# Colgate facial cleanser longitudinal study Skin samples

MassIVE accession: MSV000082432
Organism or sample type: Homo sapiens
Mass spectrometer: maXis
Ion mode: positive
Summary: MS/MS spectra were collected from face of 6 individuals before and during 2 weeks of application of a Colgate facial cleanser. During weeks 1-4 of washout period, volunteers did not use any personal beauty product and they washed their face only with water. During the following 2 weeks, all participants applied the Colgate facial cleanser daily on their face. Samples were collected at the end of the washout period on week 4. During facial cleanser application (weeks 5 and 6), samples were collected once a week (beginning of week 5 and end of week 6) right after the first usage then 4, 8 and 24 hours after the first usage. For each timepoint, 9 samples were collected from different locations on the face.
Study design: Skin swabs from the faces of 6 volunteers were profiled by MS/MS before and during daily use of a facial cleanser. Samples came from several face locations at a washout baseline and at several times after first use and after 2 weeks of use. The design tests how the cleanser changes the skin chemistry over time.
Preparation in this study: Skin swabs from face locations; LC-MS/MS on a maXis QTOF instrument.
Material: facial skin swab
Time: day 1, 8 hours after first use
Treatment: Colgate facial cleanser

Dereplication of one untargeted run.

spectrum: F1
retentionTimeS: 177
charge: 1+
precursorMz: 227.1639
85.067, 0.040
99.045, 0.098 C5H7O2+
107.085, 0.078 C8H11+
109.102, 0.302 C8H13+
110.105, 0.055
111.047, 0.055
123.081, 0.156 C8H11O+
125.102, 0.047
127.111, 0.682 C8H15O+
141.093, 0.044
149.132, 0.106 C11H17+ (loss of C2H6O3)
151.114, 0.154
163.150, 0.072
165.127, 0.057 C11H17O+ (loss of C2H6O2)
167.077, 0.042
167.142, 0.044 C11H19O+ (loss of C2H4O2)
173.131, 0.053 C13H17+ (loss of 3 H2O)
191.140, 0.169
209.154, 1.000 C13H21O2+ (loss of H2O)
209.189, 0.061
210.156, 0.190
227.164, 0.909 C13H23O3+ precursor
Result: Ion formula C13H23O3+; adduct and structure open. (p = 1.00)

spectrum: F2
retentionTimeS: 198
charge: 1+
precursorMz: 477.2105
127.039, 0.052 C6H7O3+
151.042, 0.108
165.070, 0.058 C13H9+
211.075, 0.067 C14H11O2+
213.091, 0.063 C14H13O2+
223.078, 0.158
225.092, 0.059 C15H13O2+
233.091, 0.097
237.093, 0.195
238.092, 0.052
250.096, 0.064
251.101, 0.088
251.119, 0.063
261.129, 0.090 C19H17O+
267.159, 0.120 C15H23O4+
279.138, 0.719 C19H19O2+
280.139, 0.097
297.150, 1.000 C19H21O3+
298.156, 0.219
313.093, 0.089 C14H17O8+
315.156, 0.130 C19H23O4+
316.169, 0.053
Result: Likely formula C25H32O9 ([M+H]+, ion C25H33O9+). (p = 0.96)

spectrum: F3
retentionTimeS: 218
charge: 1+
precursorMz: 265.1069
91.054, 0.032
101.065, 0.040
123.042, 0.036
143.053, 0.045
145.063, 0.041
157.071, 0.044
159.075, 0.031
165.114, 0.033
167.074, 0.036
168.069, 0.030
173.060, 0.655 C11H9O2+ (loss of C3H8O3)
174.061, 0.066
187.076, 0.045 C12H11O2+ (loss of C2H6O3)
190.062, 0.232
191.075, 0.044
203.070, 0.170 C12H11O3+ (loss of C2H6O2)
205.085, 1.000 C12H13O3+ (loss of C2H4O2)
206.089, 0.224
207.088, 0.037
217.086, 0.252 C13H13O3+ (loss of CH4O2)
223.097, 0.083 C12H15O4+ (loss of C2H2O)
235.093, 0.176
Result: Ion formula C14H17O5+; adduct and structure open. (p = 1.00)

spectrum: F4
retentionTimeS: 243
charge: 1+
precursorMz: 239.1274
105.033, 0.155 C7H5O+
163.075, 1.000 C10H11O2+ (loss of C3H8O2)
164.077, 0.122
Result: Likely formula C13H18O4 ([M+H]+, ion C13H19O4+). Likely class: Benzene and substituted derivatives. (p = 1.00).
Ranked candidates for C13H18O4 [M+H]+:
1-(2-hydroxypropoxy)propan-2-yl benzoate, CC(O)COCC(C)OC(=O)c1ccccc1: 0.30
3-(3-hydroxypropoxy)propyl benzoate, O=C(OCCCOCCCO)c1ccccc1: 0.12
2-(2-hydroxypropoxy)propyl benzoate, CC(O)COC(C)COC(=O)c1ccccc1: 0.06
1-(1-hydroxypropan-2-yloxy)propan-2-yl benzoate, CC(CO)OCC(C)OC(=O)c1ccccc1: 0.06
2-(1-hydroxypropan-2-yloxy)propyl benzoate, CC(CO)OC(C)COC(=O)c1ccccc1: 0.03
something else: 0.43

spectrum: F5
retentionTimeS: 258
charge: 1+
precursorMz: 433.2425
125.097, 0.073 C8H13O+
171.100, 0.094
189.112, 0.125 C9H17O4+
217.142, 0.093 C11H21O4+
227.127, 0.672 C12H19O4+
228.130, 0.091
245.138, 1.000 C12H21O5+
246.140, 0.113
397.220, 0.185 C21H33O7+ (loss of 2 H2O)
398.222, 0.030
415.234, 0.507 C21H35O8+ (loss of H2O)
416.236, 0.132
Result: Best ion formula, uncertain: C21H37O9+.

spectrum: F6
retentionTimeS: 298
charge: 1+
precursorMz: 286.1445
111.043, 0.021 C6H7O2+
111.085, 0.033
112.075, 0.028 C6H10NO+
115.056, 0.022
135.043, 0.054 C8H7O2+
143.057, 0.034
151.110, 0.034
159.045, 0.017
167.109, 0.020
201.055, 0.342 C12H9O3+ (loss of C5H11N)
202.059, 0.057
215.111, 0.028
225.148, 0.021
239.023, 0.020
240.065, 0.017
240.232, 0.029
267.163, 0.020
267.201, 0.020
268.206, 0.024
271.189, 0.020
284.177, 0.026
286.145, 1.000 C17H20NO3+ precursor
Result: Ion formula C17H20NO3+; adduct and structure open. Likely class: Benzodioxoles. (p = 0.96)

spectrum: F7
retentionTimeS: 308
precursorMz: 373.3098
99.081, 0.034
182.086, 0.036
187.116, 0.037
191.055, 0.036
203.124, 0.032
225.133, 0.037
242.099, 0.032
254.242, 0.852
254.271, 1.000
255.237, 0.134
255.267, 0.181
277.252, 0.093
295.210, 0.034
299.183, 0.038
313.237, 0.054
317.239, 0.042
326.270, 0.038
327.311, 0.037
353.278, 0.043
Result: Unknown.

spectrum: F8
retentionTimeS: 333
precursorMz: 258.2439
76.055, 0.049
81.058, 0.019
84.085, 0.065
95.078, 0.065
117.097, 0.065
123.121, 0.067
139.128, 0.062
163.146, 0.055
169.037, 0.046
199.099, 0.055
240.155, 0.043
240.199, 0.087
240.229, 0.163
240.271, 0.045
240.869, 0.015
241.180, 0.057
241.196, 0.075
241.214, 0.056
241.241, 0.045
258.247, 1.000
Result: No confident match or formula.

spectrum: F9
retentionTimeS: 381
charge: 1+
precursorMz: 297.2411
83.083, 0.047
93.072, 0.074
95.086, 0.147 C7H11+
109.101, 0.087 C8H13+
113.099, 0.049
123.117, 0.103 C9H15+
137.136, 0.087
151.147, 0.067 C11H19+
153.121, 0.074
163.109, 0.046
169.122, 0.265 C10H17O2+
181.152, 0.069
193.156, 0.052
227.199, 0.046 C14H27O2+ (loss of C4H6O)
237.225, 0.047
243.218, 0.053
261.220, 0.057 C18H29O+ (loss of 2 H2O)
277.215, 0.218
278.216, 0.055
279.232, 1.000 C18H31O2+ (loss of H2O)
280.234, 0.210
297.241, 0.397
Result: Ion formula C18H33O3+; adduct and structure open. (p = 1.00)

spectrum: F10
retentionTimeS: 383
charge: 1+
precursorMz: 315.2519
95.087, 0.064
97.065, 0.102 C6H9O+
107.086, 0.115 C8H11+
109.102, 0.245 C8H13+
111.083, 0.096
121.100, 0.250 C9H13+
122.103, 0.068
123.118, 0.072 C9H15+
135.118, 0.274 C10H15+
149.061, 0.269
149.109, 0.079
149.133, 0.338 C11H17+
153.126, 0.057 C10H17O+
157.121, 0.078 C9H17O2+
205.195, 0.716 C15H25+
206.188, 0.056
223.205, 1.000 C15H27O+ (loss of C3H8O3)
224.212, 0.194
241.217, 0.560 C15H29O2+ (loss of C3H6O2)
297.243, 0.649 C18H33O3+ (loss of H2O)
298.244, 0.147
315.253, 0.468 C18H35O4+ precursor
Result: Likely formula C18H34O4 ([M+H]+, ion C18H35O4+). Likely class: Glycerolipids. (p = 0.93)

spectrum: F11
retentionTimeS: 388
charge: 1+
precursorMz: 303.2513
95.086, 0.054 C7H11+
97.099, 0.056
109.101, 0.074 C8H13+
111.117, 0.076 C8H15+
123.119, 0.037
137.133, 0.078 C10H17+
211.204, 0.727 C14H27O+ (loss of C3H8O3)
212.211, 0.086
229.213, 0.107
230.221, 0.031
247.225, 0.030 C14H31O3+ (loss of C3H4O)
285.242, 1.000 C17H33O3+ (loss of H2O)
286.243, 0.274
303.255, 0.038 C17H35O4+ precursor
Result: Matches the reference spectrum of MG 14:0: C17H34O4, ion [M+H]+. The spectrum gives chain length, not branching or attachment site. Belongs to monoacylglycerol.

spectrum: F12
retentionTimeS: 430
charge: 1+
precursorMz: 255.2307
95.086, 0.091 C7H11+
97.100, 0.090 C7H13+
109.102, 0.063 C8H13+
115.075, 0.069 C6H11O2+
121.101, 0.073 C9H13+
125.095, 0.084 C8H13O+
135.116, 0.128 C10H15+
139.112, 0.115 C9H15O+
149.131, 0.095
153.128, 0.118 C10H17O+
157.121, 0.125 C9H17O2+ (loss of C7H14)
163.147, 0.089
167.144, 0.139 C11H19O+ (loss of C5H12O)
171.137, 0.129 C10H19O2+ (loss of C6H12)
181.158, 0.066 C12H21O+ (loss of C4H10O)
185.151, 0.138
199.169, 0.083 C12H23O2+ (loss of C4H8)
219.210, 0.627 C16H27+ (loss of 2 H2O)
220.213, 0.097
237.221, 1.000 C16H29O+ (loss of H2O)
238.223, 0.177
255.231, 0.546 C16H31O2+ precursor
Result: Ion formula C16H31O2+; adduct and structure open. (p = 1.00)

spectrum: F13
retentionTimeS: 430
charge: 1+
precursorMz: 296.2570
109.100, 0.095 C8H13+
111.082, 0.141
115.077, 0.067
121.097, 0.063
123.115, 0.063
125.131, 0.117
135.117, 0.181 C10H15+
137.137, 0.085
139.111, 0.131 C9H15O+
143.106, 0.126 C8H15O2+
149.130, 0.098
153.127, 0.115 C10H17O+
157.119, 0.068
163.147, 0.149 C12H19+
167.144, 0.170 C11H19O+
185.150, 0.063
219.211, 0.330 C16H27+ (loss of C2H7NO2)
220.218, 0.126
237.221, 1.000 C16H29O+ (loss of C2H5NO)
255.231, 0.801 C16H31O2+ (loss of C2H3N)
256.238, 0.252
263.234, 0.085
Result: Ion formula C18H34NO2+; adduct and structure open. Another ion of the same compound would help confirm this. (p = 0.94)

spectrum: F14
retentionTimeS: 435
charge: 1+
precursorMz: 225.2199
81.067, 0.108
83.085, 0.608 C6H11+
85.064, 0.174 C5H9O+
95.085, 0.671 C7H11+
97.101, 0.553 C7H13+
98.106, 0.059
109.103, 0.695
111.117, 0.761 C8H15+
112.119, 0.201
123.116, 0.392 C9H15+
125.134, 0.174
137.131, 0.468
138.135, 0.123
151.149, 0.081 C11H19+ (loss of C4H10O)
152.159, 0.114
186.054, 0.136
197.192, 0.072
207.210, 0.581 C15H27+ (loss of H2O)
208.072, 0.053
208.132, 0.066
208.843, 0.064
225.222, 1.000 C15H29O+ precursor
Result: Ion formula C15H29O+; adduct and structure open. (p = 1.00)

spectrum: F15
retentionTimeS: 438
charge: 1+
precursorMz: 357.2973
95.084, 0.083
96.086, 0.095
97.103, 0.069
109.100, 0.068 C8H13+
121.100, 0.137 C9H13+
125.094, 0.044
135.116, 0.119 C10H15+
143.103, 0.051
149.133, 0.054 C11H17+
163.149, 0.070 C12H19+
181.152, 0.039
191.181, 0.064
247.242, 0.217 C18H31+
248.244, 0.075
265.251, 1.000 C18H33O+ (loss of C3H8O3)
266.256, 0.147
283.259, 0.086
310.305, 0.039
339.286, 0.543
340.295, 0.128
355.260, 0.165
357.295, 0.226
Result: Likely formula C21H40O4 ([M+H]+, ion C21H41O4+). Likely class: Glycerolipids. (p = 0.96)

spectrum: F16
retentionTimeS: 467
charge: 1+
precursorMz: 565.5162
97.102, 0.074 C7H13+
135.119, 0.037
139.114, 0.036
143.104, 0.039
157.122, 0.041 C9H17O2+
163.147, 0.034
171.139, 0.060 C10H19O2+
195.173, 0.043 C13H23O+
199.166, 0.035
213.181, 0.051
227.202, 0.040
241.216, 0.037
247.241, 0.158 C18H31+
248.242, 0.040
265.252, 1.000 C18H33O+
266.257, 0.184
283.262, 0.896 C18H35O2+
284.266, 0.226
529.501, 0.080 C36H65O2+ (loss of 2 H2O)
530.500, 0.039
547.509, 0.110 C36H67O3+ (loss of H2O)
563.379, 0.043
Result: Ion formula C36H69O4+; adduct and structure open. Likely class: Fatty Acyls. (p = 1.00)

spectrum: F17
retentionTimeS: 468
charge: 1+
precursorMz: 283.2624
95.083, 0.094
97.102, 0.169 C7H13+
111.119, 0.109
123.122, 0.093
125.096, 0.112 C8H13O+
135.115, 0.096 C10H15+
139.112, 0.106 C9H15O+
157.123, 0.105 C9H17O2+
163.148, 0.296
167.147, 0.244
171.138, 0.188 C10H19O2+
181.159, 0.170 C12H21O+
185.153, 0.142 C11H21O2+ (loss of C7H14)
191.183, 0.128
195.175, 0.104 C13H23O+ (loss of C5H12O)
209.192, 0.154
227.198, 0.096
247.243, 1.000 C18H31+ (loss of 2 H2O)
248.247, 0.128
265.254, 0.862 C18H33O+ (loss of H2O)
266.255, 0.156
283.263, 0.452 C18H35O2+ precursor
Result: Ion formula C18H35O2+; adduct and structure open. (p = 1.00)

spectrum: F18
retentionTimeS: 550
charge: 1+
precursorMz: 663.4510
101.058, 0.043
173.150, 0.036
175.147, 0.039
251.051, 0.052
291.725, 0.036
297.295, 0.058
307.109, 0.066
309.279, 0.044
327.077, 0.270 C18H16O4P+
328.082, 0.043
329.088, 0.050
383.142, 0.334 C22H24O4P+
384.149, 0.044
439.203, 0.404 C26H32O4P+
440.204, 0.164
495.263, 0.558 C30H40O4P+
496.267, 0.087
551.329, 0.462 C34H48O4P+
552.328, 0.154
607.388, 0.376 C38H56O4P+ (loss of C4H8)
608.391, 0.114
663.453, 1.000 C42H64O4P+ precursor
Result: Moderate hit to Tris(2,4-di-tert-butylphenyl)phosphate, CC(C)(C)c1ccc(OP(=O)(Oc2ccc(C(C)(C)C)cc2C(C)(C)C)Oc2ccc(C(C)(C)C)cc2C(C)(C)C)c(C(C)(C)C)c1; C42H63O4P as [M+H]+. The formula is firmer than the structure. Compound class: Organic acids and derivatives > Organic phosphoric acids and derivatives.
